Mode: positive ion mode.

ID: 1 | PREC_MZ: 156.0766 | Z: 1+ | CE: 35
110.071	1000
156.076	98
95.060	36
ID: [M+H]+ of C6H9N3O2: histidine, NC(Cc1c[nH]cn1)C(=O)O. Likely class: Carboxylic acids and derivatives. It comes off at 23.8 min.
Possible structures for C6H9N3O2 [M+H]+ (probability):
- histidine, NC(Cc1c[nH]cn1)C(=O)O (0.92)
- other (0.08)
Peak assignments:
- 156.076 precursor
- 110.071 C5H8N3+ histidine immonium

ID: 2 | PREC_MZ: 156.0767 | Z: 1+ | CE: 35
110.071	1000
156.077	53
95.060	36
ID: [M+H]+ of C6H9N3O2: histidine, NC(Cc1c[nH]cn1)C(=O)O. Likely class: Carboxylic acids and derivatives. It comes off at 23.8 min.
Possible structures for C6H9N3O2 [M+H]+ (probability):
- histidine, NC(Cc1c[nH]cn1)C(=O)O (0.92)
- other (0.08)
Peak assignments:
- 156.077 precursor
- 110.071 C5H8N3+ histidine immonium

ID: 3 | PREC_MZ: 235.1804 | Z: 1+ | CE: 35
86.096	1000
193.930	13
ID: Likely formula C14H22N2O ([M+H]+, ion C14H23N2O+). It comes off at 26.1 min.
Peak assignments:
- 86.096 C5H12N+

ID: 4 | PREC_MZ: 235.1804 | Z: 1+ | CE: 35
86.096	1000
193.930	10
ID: Likely formula C14H22N2O ([M+H]+, ion C14H23N2O+). It comes off at 26.1 min.
Peak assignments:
- 86.096 C5H12N+

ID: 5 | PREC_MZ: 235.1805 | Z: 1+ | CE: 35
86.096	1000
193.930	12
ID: Likely formula C14H22N2O ([M+H]+, ion C14H23N2O+). It comes off at 26.3 min.
Peak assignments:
- 86.096 C5H12N+

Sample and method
Study organism: Chlamydomonas reinhardtii
Mass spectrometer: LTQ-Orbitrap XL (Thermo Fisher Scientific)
Sample: organism: Chlamydomonas reinhardtii; strain: C-9
Title: Chlamydomonas reinhardtii metabolite analysis
